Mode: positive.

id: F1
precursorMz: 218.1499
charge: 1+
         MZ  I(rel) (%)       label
    82.9450          30
    84.0809         100   C5H10N+
    85.0842           6
    90.9766           7
   129.1024          31 C6H13N2O+
   130.0501           6  C5H8NO3+
   130.0865          12 C6H12NO2+
   147.1130          17 C6H15N2O2+
   148.0606           8
   150.0138           4
   159.0505          13
   177.0612           7
   180.9041           4
   201.1237          15 C9H17N2O3+
   218.1499          18 C9H20N3O3+ precursor
Interpretation: The ion is C9H20N3O3+. Likely class: Carboxylic acids and derivatives. Retention time: 14 s.

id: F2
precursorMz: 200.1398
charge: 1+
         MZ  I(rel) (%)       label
    70.0654          32    C4H8N+
    72.0810          31   C4H10N+
    84.0445          41   C4H6NO+
    84.0809          64   C5H10N+
    86.0601           5   C4H8NO+
    86.0965          16   C5H12N+
    90.0549          34  C3H8NO2+
    99.0553          33  C4H7N2O+
   110.0714           8   C5H8N3+
   112.0870           6  C5H10N3+
   120.0115           6
   127.0504           9 C5H7N2O2+
   128.0708           8 C6H10NO2+
   129.1024          14 C6H13N2O+
   155.0816          21 C7H11N2O2+
   155.1180          20 C8H15N2O+
   164.9301           5
   175.1191           8
   183.0767          11
   183.1131         100 C9H15N2O2+
   184.1165          11
   200.1397          41 C9H18N3O2+ precursor
Interpretation: The ion is C9H18N3O2+. Retention time: 16 s.

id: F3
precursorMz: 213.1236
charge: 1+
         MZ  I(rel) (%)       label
    70.0654         100    C4H8N+
    71.0687           5
    84.0809           4   C5H10N+
    86.0965           7   C5H12N+
   110.0714          16
   116.0708          29 C5H10NO2+
   127.0868           4 C6H11N2O+
   155.0816          23 C7H11N2O2+
   197.1036           4
   213.1236          32 C10H17N2O3+ precursor
Interpretation: C10H17N2O3+; most likely C10H16N2O3 as [M+H]+. No structure assigned. Likely class: Carboxylic acids and derivatives. Retention time: 17 s.
Candidates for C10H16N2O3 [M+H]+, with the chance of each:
  Pro-Pro, O=C(O)C1CCCN1C(=O)C1CCCN1, p=0.58
  none of these, p=0.42

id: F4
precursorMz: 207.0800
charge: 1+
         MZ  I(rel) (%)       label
    56.0500          23    C3H6N+
    61.0110           7    C2H5S+
    68.0498           4    C4H6N+
    70.0654           9    C4H8N+
    72.0810           4   C4H10N+
    84.0809          11   C5H10N+
    86.0965          15   C5H12N+
   102.0550           9  C4H8NO2+
   104.0529          57  C4H10NS+
   113.0710          96  C5H9N2O+
   114.0744           6
   133.0320          51 C5H9O2S+ from *C(CCSC)C(=O)O
   150.0585         100 C5H12NO2S+ from *NC(CCSC)C(=O)O
   151.0619           6
   159.0764          54 C6H11N2O3+
   161.0743          10 C6H13N2OS+
Interpretation: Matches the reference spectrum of Glycyl-dl-methionine. Formula C7H14N2O3S, ion [M+H]+, structure CSCCC(NC(=O)CN)C(=O)O. Compound class: Organic acids and derivatives > Carboxylic acids and derivatives. Retention time: 22 s.

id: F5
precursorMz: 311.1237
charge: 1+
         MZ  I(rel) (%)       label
    70.0654          96    C4H8N+
    72.0810          20   C4H10N+
    74.0603           6   C3H8NO+
    84.0445          16   C4H6NO+
    84.0809          66   C5H10N+
    86.0965          36   C5H12N+
    98.0601          13   C5H8NO+
   110.0714          22
   116.0708          19 C5H10NO2+
   126.0552          10  C6H8NO2+
   129.1024          36 C6H13N2O+
   132.1022           8 C6H14NO2+
   136.0760         100  C8H10NO+
   137.0792           9
   148.0607          10 C5H10NO4+
   169.1336          18
   192.0328          17
   195.1133           6 C10H15N2O2+
   197.1289          19 C10H17N2O2+
   213.1236          79 C10H17N2O3+
   214.1271          10
   311.1238           6 C14H19N2O6+ precursor
Interpretation: C14H19N2O6+; most likely C14H18N2O6 as [M+H]+. No structure assigned. Likely class: Carboxylic acids and derivatives. Retention time: 22 s.
Candidates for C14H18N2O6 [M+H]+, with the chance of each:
  tyrosylglutamic acid, NC(Cc1ccc(O)cc1)C(=O)NC(CCC(=O)O)C(=O)O, p=0.49
  none of these, p=0.51

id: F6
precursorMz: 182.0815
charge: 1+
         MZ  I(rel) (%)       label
    70.0654           4    C4H8N+
    84.0808           7   C5H10N+
    91.0542           6     C7H7+
   113.9638          35
   119.0493          25    C8H7O+
   120.0809           6   C8H10N+
   123.0442          28   C7H7O2+
   131.9745           9
   136.0760         100  C8H10NO+
   137.0793           9
   141.9588           6
   147.0442          15   C9H7O2+
   159.9691           5
   165.0547          28   C9H9O3+
   182.0814           6 C9H12NO3+ precursor
Interpretation: The ion is C9H12NO3+. Likely class: Carboxylic acids and derivatives. May be an in-source fragment. Retention time: 28 s.

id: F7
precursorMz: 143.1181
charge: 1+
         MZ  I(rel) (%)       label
    69.0701          14     C5H9+
    72.0810           7   C4H10N+
    75.0555          18  C2H7N2O+
    84.9597          16
    85.0284           4
    86.0965         100   C5H12N+
    87.0998           6
    98.0601           7   C5H8NO+
    98.0964           5   C6H12N+
    99.0441           9
   100.1121          17   C6H14N+
   114.1153          24
   120.0238           7
   126.0915          32  C7H12NO+
   143.1180           6 C7H15N2O+ precursor
Interpretation: The ion is C7H15N2O+. Likely class: Carboxylic acids and derivatives. Retention time: 32 s.

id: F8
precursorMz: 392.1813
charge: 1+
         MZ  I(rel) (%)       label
    70.0654          45    C4H8N+
    72.0810          15   C4H10N+
    84.0445          12   C4H6NO+
    84.0809          17   C5H10N+
    86.0965          41   C5H12N+
   110.0714           9   C5H8N3+
   116.0707          32 C5H10NO2+
   120.0810         100   C8H10N+
   121.0842           9
   129.1025          15 C6H13N2O+
   130.0502           8  C5H8NO3+
   132.1021           6 C6H14NO2+
   136.0761          19  C8H10NO+
   147.0766          10 C5H11N2O3+
   149.0235          42   C8H5O3+
   166.0863          89 C9H12NO2+
   167.0896           9
   209.0922           7 C10H13N2O3+
   211.1191          11
   227.1026          36 C10H15N2O4+
   246.1561          29
   278.1138           7 C13H16N3O4+
Interpretation: C19H26N3O6+; most likely C19H25N3O6 as [M+H]+. No structure assigned. Retention time: 33 s.
Candidates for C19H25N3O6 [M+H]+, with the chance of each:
  Glu-Phe-Pro, NC(CCC(=O)O)C(=O)NC(Cc1ccccc1)C(=O)N1CCCC1C(=O)O, p=0.10
  none of these, p=0.90

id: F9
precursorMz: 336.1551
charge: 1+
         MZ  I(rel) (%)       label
    70.0654          17    C4H8N+
    72.0810          12   C4H10N+
    84.0444           5   C4H6NO+
    84.0808          19   C5H10N+
    86.0601          18   C4H8NO+
    86.0965          26   C5H12N+
   116.0707          15 C5H10NO2+
   120.0809          58   C8H10N+
   127.0504          19 C5H7N2O2+
   129.1024          10 C6H13N2O+
   132.0658         100 C5H10NO3+
   133.0692           6
   136.0759          11  C8H10NO+
   155.0452          15 C6H7N2O3+
   166.0865           4 C9H12NO2+
   172.0714          13 C6H10N3O3+
   173.0925           5 C7H13N2O3+
   177.1024          35 C10H13N2O+
   217.0973          10 C12H13N2O2+
   274.1187           7 C14H16N3O3+
Interpretation: C16H22N3O5+; most likely C16H21N3O5 as [M+H]+. No structure assigned. Likely class: Carboxylic acids and derivatives. Retention time: 47 s.
Candidates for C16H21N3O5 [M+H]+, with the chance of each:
  NCC(=O)NC(Cc1ccccc1)C(=O)N1CC(O)CC1C(=O)O (in silico), p=0.20
  NC(Cc1ccccc1)C(=O)NCC(=O)N1CC(O)CC1C(=O)O (in silico), p=0.03
  none of these, p=0.77

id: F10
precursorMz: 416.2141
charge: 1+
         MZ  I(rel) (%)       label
    60.0448           6   C2H6NO+
    70.0654          42    C4H8N+
    71.0688           6
    72.0811          33   C4H10N+
    74.0603           7   C3H8NO+
    84.0444          12   C4H6NO+
    84.0809          35   C5H10N+
    85.0285           6   C4H5O2+
    86.0601         100   C4H8NO+
    86.0965          59   C5H12N+
   102.0551           6  C4H8NO2+
   110.0714           9   C5H8N3+
   116.0709           7 C5H10NO2+
   129.1024          30 C6H13N2O+
   143.0817          24 C6H11N2O2+
   143.1183           7 C7H15N2O+
   171.0766          36 C7H11N2O3+
   189.0875           7 C7H13N2O4+
   189.1237           8 C8H17N2O3+
   285.1194           8 C11H17N4O5+
   302.1710          56 C13H24N3O5+
   303.1742           9
Interpretation: C17H30N5O7+; most likely C17H29N5O7 as [M+H]+. No structure assigned. Likely class: Carboxylic acids and derivatives. Retention time: 58 s.

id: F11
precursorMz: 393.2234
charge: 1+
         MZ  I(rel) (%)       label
    70.0655          49    C4H8N+
    72.0811         100   C4H10N+
    84.0809          46   C5H10N+
    86.0965          35   C5H12N+
   110.0714           9
   116.0708          22 C5H10NO2+
   120.0809          26   C8H10N+
   129.1024          53 C6H13N2O+
   149.0236          29   C8H5O3+
   150.0269          15
   150.0914          32  C9H12NO+
   164.1070           9 C10H14NO+
   169.1337          10 C9H17N2O+
   182.1181          14 C10H16NO2+
   210.1128          17 C11H16NO3+
   216.1231          20 C10H18NO4+
   217.1363          11
   231.1703          18 C11H23N2O3+
   309.1811          83 C16H25N2O4+
   310.1843          15
   339.1917          19 C17H27N2O5+
   357.2021          22 C17H29N2O6+
Interpretation: C17H33N2O8+; most likely C17H32N2O8 as [M+H]+. No structure assigned. Likely class: Carboxylic acids and derivatives. Retention time: 66 s.

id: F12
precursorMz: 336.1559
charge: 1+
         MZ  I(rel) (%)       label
    70.0654           9    C4H8N+
    72.0810          12   C4H10N+
    84.0808           5   C5H10N+
    86.0601          16   C4H8NO+
    86.0965           8   C5H12N+
   116.0708           5 C5H10NO2+
   120.0809          42   C8H10N+
   129.1024           7 C6H13N2O+
   132.0658         100 C5H10NO3+
   133.0690           6
   138.0530           4
   166.0864           6 C9H12NO2+
   177.1024          32 C10H13N2O+
   178.1057           5
   182.0814           4 C9H12NO3+
   239.1365           5
Interpretation: C16H22N3O5+; most likely C16H21N3O5 as [M+H]+. No structure assigned. Likely class: Carboxylic acids and derivatives. Retention time: 71 s.
Candidates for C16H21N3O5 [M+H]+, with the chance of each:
  NCC(=O)NC(Cc1ccccc1)C(=O)N1CC(O)CC1C(=O)O (in silico), p=0.13
  NC(Cc1ccccc1)C(=O)NCC(=O)N1CC(O)CC1C(=O)O (in silico), p=0.08
  none of these, p=0.79

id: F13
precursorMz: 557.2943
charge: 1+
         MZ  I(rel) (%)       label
    70.0655          24    C4H8N+
    72.0811          10   C4H10N+
    84.0444           8   C4H6NO+
    84.0808          60   C5H10N+
    86.0966          48   C5H12N+
    91.8887          14
   104.0530           8
   110.0715          12   C5H8N3+
   112.9208           7
   120.0810          16   C8H10N+
   129.1024         100 C6H13N2O+
   130.1064           8
   136.0760          12  C8H10NO+
   139.0874           8 C7H11N2O+
   148.0608          16 C5H10NO4+
   171.1130           9 C8H15N2O2+
   193.8703           7
   205.0821           8 C7H13N2O5+
   222.1241          23 C11H16N3O2+
   240.1342          33 C11H18N3O3+
   335.2078          14
   353.2187          16 C17H29N4O4+
Interpretation: The ion is C24H41N6O9+. Likely class: Polypeptides. Retention time: 88 s.

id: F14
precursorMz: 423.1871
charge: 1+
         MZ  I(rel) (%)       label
    70.0654          32    C4H8N+
    72.0810          24   C4H10N+
    84.0445          31   C4H6NO+
    84.0808          34   C5H10N+
    86.0601         100   C4H8NO+
    86.0965          57   C5H12N+
   102.0550          17  C4H8NO2+
   120.0810          38   C8H10N+
   129.0660          15 C5H9N2O2+
   129.1024          41 C6H13N2O+
   130.0503          10  C5H8NO3+
   136.0760          51  C8H10NO+
   143.0816          19 C6H11N2O2+
   148.0606          14 C5H10NO4+
   166.0865          28 C9H12NO2+
   171.0763          16 C7H11N2O3+
   173.0922          48 C7H13N2O3+
   201.0874          34 C8H13N2O4+
   223.1082          23 C11H15N2O3+
   240.0977          10 C10H14N3O4+
   249.1596          16 C14H21N2O2+
   336.1551          24 C16H22N3O5+
Interpretation: C19H27N4O7+; most likely C19H26N4O7 as [M+H]+. No structure assigned. Likely class: Carboxylic acids and derivatives. Retention time: 92 s.
Candidates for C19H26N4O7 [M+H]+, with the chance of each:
  NC(CO)C(=O)N1CC(O)CC1C(=O)NCC(=O)NC(Cc1ccccc1)C(=O)O (in silico), p=0.15
  none of these, p=0.85

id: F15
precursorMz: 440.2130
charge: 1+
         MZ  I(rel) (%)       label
    70.0654         100    C4H8N+
    71.0689           5
    72.0812           7   C4H10N+
    84.0446           7   C4H6NO+
    84.0810          10   C5H10N+
    86.0965          16   C5H12N+
   110.0716           6   C5H8N3+
   116.0709           7 C5H10NO2+
   120.0812           9   C8H10N+
   129.0662           4 C5H9N2O2+
   129.1025          14 C6H13N2O+
   136.0760           6  C8H10NO+
   166.0867           5 C9H12NO2+
   169.1337          22 C9H17N2O+
   200.0716           8 C12H10NO2+
   246.0758          14 C13H12NO4+
   263.1024          13 C13H15N2O4+
   266.1139          16 C12H16N3O4+
   272.1609           5 C12H22N3O4+
   322.1399           5 C15H20N3O5+
   337.1865          22 C16H25N4O4+
   338.1912           7
Interpretation: C19H30N5O7+; most likely C19H29N5O7 as [M+H]+. No structure assigned. Likely class: Polypeptides. Retention time: 102 s.
Candidates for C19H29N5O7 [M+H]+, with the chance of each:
  CC(C)C(NC(=O)C1CCCN1C(=O)CNC(=O)C1CCC(=O)N1)C(=O)NCC(=O)O (in silico), p=0.22
  none of these, p=0.78

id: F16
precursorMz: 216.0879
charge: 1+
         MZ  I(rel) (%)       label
    70.0654          13
    72.0810          56
    81.0336         100    C5H5O+
    82.0369           6
    84.0808           6
    86.0965          13
   129.1024           8
   148.0619          28   C6H6N5+
   188.0931           5  C9H10N5+
   216.0880          49 C10H10N5O+ precursor
Interpretation: Level 3: C10H9N5O | [M+H]+ | kinetin or isomer | c1coc(CNc2[nH]cnc3ncnc2-3)c1. Belongs to Imidazopyrimidines. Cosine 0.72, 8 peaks. Retention time: 103 s.

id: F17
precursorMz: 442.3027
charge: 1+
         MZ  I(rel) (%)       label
    70.0654          28    C4H8N+
    72.0810          35   C4H10N+
    84.0445           5   C4H6NO+
    84.0809          24   C5H10N+
    86.0965          19   C5H12N+
   116.0708          29 C5H10NO2+
   120.0810          11   C8H10N+
   129.1024         100 C6H13N2O+
   130.1058           5
   162.0915          14 C10H12NO+
   183.1497           8 C10H19N2O+
   210.1602           6 C11H20N3O+
   215.1391          20 C10H19N2O3+
   228.1707          48 C11H22N3O2+
   256.1657          30 C12H22N3O3+
   309.2291           9 C16H29N4O2+
   323.1242           6
   327.2388          23 C16H31N4O3+
   442.3030           7 C21H40N5O5+ precursor
Interpretation: C21H40N5O5+; most likely C21H39N5O5 as [M+H]+. No structure assigned. Likely class: Carboxylic acids and derivatives. Retention time: 106 s.

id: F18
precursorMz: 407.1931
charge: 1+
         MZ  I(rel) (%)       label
    68.0498           8    C4H6N+
    70.0654          36    C4H8N+
    72.0811          17   C4H10N+
    84.0445           9   C4H6NO+
    84.0808          20   C5H10N+
    86.0601         100   C4H8NO+
    86.0965          34   C5H12N+
   120.0810          35   C8H10N+
   129.1024          21 C6H13N2O+
   130.0503           9  C5H8NO3+
   136.0760           8  C8H10NO+
   143.0817          19 C6H11N2O2+
   147.0766          18 C5H11N2O3+
   157.0971          24 C7H13N2O2+
   166.0864          15 C9H12NO2+
   171.0765          23 C7H11N2O3+
   185.0923          21 C8H13N2O3+
   223.1078          11 C11H15N2O3+
   260.1239          22 C10H18N3O5+
   323.1961          13 C17H27N2O4+
   336.1550          24 C16H22N3O5+
   407.1926          10 C19H27N4O6+ precursor
Interpretation: C19H27N4O6+; most likely C19H26N4O6 as [M+H]+. No structure assigned. Retention time: 109 s.
Candidates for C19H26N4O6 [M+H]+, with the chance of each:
  CC(N)C(=O)N1CC(O)CC1C(=O)NCC(=O)NC(Cc1ccccc1)C(=O)O (in silico), p=0.16
  none of these, p=0.84

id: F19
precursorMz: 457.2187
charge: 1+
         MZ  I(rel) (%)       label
    70.0654          28    C4H8N+
    72.0810          17   C4H10N+
    84.0444           5   C4H6NO+
    84.0809          11   C5H10N+
    86.0965          63   C5H12N+
   100.1121           6   C6H14N+
   116.0708           6 C5H10NO2+
   120.0810           6   C8H10N+
   128.1072         100  C7H14NO+
   129.1025          13 C6H13N2O+
   129.1103           8
   136.0760           6  C8H10NO+
   182.0815           6 C9H12NO3+
   224.0916           4 C11H14NO4+
   291.1700           5 C16H23N2O3+
   295.1653           5 C15H23N2O4+
   337.1758          18 C17H25N2O5+
Interpretation: The ion is C22H29N6O5+. This ion alone may not settle the call. Retention time: 144 s.

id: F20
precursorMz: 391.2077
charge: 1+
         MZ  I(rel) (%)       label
    57.0703           6     C4H9+
    70.0654          63    C4H8N+
    71.0858           8    C5H11+
    72.0810          11   C4H10N+
    84.0809          16   C5H10N+
    86.0965          20   C5H12N+
   112.0758         100  C6H10NO+
   113.0791           7
   116.0707           7 C5H10NO2+
   120.0809          18   C8H10N+
   129.1025           6 C6H13N2O+
   136.0760           9  C8H10NO+
   149.0235          57   C8H5O3+
   166.0863           7 C9H12NO2+
   214.1076           5 C10H16NO4+
   229.1547          26 C11H21N2O3+
   232.1181           8 C10H18NO5+
   233.1290           7
   271.1652          49 C13H23N2O4+
   272.1689           7
   355.1863          22 C17H27N2O6+
   356.1899           5
Interpretation: C17H31N2O8+; most likely C17H30N2O8 as [M+H]+. No structure assigned. Likely class: Carboxylic acids and derivatives. Retention time: 148 s.

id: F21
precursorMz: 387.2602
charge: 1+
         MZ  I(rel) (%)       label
    70.0654          23    C4H8N+
    72.0810         100   C4H10N+
    84.0809           6   C5H10N+
    86.0965          69   C5H12N+
   116.0707           6 C5H10NO2+
   120.0810           8   C8H10N+
   129.1024          22 C6H13N2O+
   132.1022           7 C6H14NO2+
   136.0760          14  C8H10NO+
   137.0794           4
   157.0972          17 C7H13N2O2+
   211.1445           7 C11H19N2O2+
   231.1703          10 C11H23N2O3+
   256.1654           8 C12H22N3O3+
Interpretation: C18H35N4O5+; most likely C18H34N4O5 as [M+H]+. No structure assigned. Likely class: Polypeptides. Retention time: 153 s.
Candidates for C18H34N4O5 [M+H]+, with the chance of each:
  CCC(C)C(NC(=O)C(NC(=O)C(NC(=O)CN)C(C)C)C(C)C)C(=O)O (in silico), p=0.08
  CC(C)CC(NC(=O)C(NC(=O)C(NC(=O)CN)C(C)C)C(C)C)C(=O)O (in silico), p=0.03
  none of these, p=0.89

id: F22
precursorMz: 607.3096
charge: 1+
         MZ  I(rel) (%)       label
    70.0290          18   C3H4NO+
    70.0654          59    C4H8N+
    72.0810          79   C4H10N+
    84.0446           8   C4H6NO+
    84.0809          18   C5H10N+
    86.0601          12   C4H8NO+
    86.0965          67   C5H12N+
    87.0553           8  C3H7N2O+
   110.0712          14   C5H8N3+
   115.0504          11 C4H7N2O2+
   120.0809         100   C8H10N+
   121.0843          11
   129.1023          18 C6H13N2O+
   136.0760           9  C8H10NO+
   157.0606          14 C6H9N2O3+
   185.0561          15 C7H9N2O4+
   202.0829           8 C7H12N3O4+
   219.1491          32 C13H19N2O+
   230.0770          36 C8H12N3O5+
   280.1302           8 C13H18N3O4+
   298.1398          12 C13H20N3O5+
   361.1712          11 C14H25N4O7+
Interpretation: C28H43N6O9+; most likely C28H42N6O9 as [M+H]+. No structure assigned. Retention time: 163 s.
Candidates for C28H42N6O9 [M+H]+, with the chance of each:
  CCC(C)C(NC(=O)C(CC(=O)O)NC(=O)C(CC(N)=O)NC(=O)C(NC(=O)C(N)Cc1ccccc1)C(C)C)C(=O)O (in silico), p=0.07
  CC(C)CC(NC(=O)C(CC(=O)O)NC(=O)C(CC(N)=O)NC(=O)C(NC(=O)C(N)Cc1ccccc1)C(C)C)C(=O)O (in silico), p=0.04
  none of these, p=0.89

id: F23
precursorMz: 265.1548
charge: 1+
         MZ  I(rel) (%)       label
    70.0654           5    C4H8N+
    72.0810          18 C4H10N+ valine immonium
   120.0809         100 C8H10N+ phenylalanine immonium
   121.0844           8
Interpretation: Neutral formula C14H20N2O3 ([M+H]+); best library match Phenylalanylvaline, SMILES CC(C)C(NC(=O)C(N)Cc1ccccc1)C(=O)O. (Organic acids and derivatives > Carboxylic acids and derivatives). Retention time: 165 s.

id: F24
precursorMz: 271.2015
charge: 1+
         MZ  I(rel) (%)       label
    56.0499           4
    86.0965          37   C5H12N+
   102.0550           9
   112.1122          27   C7H14N+
   158.1175         100 C8H16NO2+
   159.1209           8
   271.2010          11 C14H27N2O3+ precursor
Interpretation: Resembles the [M+H]+ spectrum of H-Ile-Pro-OH (CCC(C)C(N)C(=O)N1CCCC1C(=O)O, m/z 229.1547); the precursor differs by +C3H6. So [M+H]+ of C14H26N2O3. The link is tentative. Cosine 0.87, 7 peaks. Retention time: 168 s.

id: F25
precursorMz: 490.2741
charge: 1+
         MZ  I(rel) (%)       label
    70.0654          51    C4H8N+
    72.0810          86   C4H10N+
    84.0809           7   C5H10N+
    86.0965         100   C5H12N+
    87.0999           7
   114.0915          78  C6H12NO+
   116.0707          61 C5H10NO2+
   120.0810          17   C8H10N+
   128.1071          24  C7H14NO+
   129.1025           8 C6H13N2O+
   136.0761           7  C8H10NO+
   155.0815          19 C7H11N2O2+
   185.1648          11 C10H21N2O+
   198.1128           8 C10H16NO3+
   212.1283          12 C11H18NO3+
   213.1599          19 C11H21N2O2+
   216.1229          13 C10H18NO4+
   227.1754          67 C12H23N2O2+
   228.1788          10
   234.1337           9 C10H20NO5+
   255.1705          33 C13H23N2O3+
   311.1960          14 C16H27N2O4+
Interpretation: C22H40N3O9+; most likely C22H39N3O9 as [M+H]+. No structure assigned. Likely class: Carboxylic acids and derivatives. Retention time: 169 s.

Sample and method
Sample origin: Bacteroides uniformis
Acquired on: Q Exactive
Preparation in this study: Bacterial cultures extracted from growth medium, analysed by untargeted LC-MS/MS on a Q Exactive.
Sample: strain: G000154205 | Bacteroides_uniformis_AO9; treatment: bile acids added; time: 72 h; material: bacterial culture
Title: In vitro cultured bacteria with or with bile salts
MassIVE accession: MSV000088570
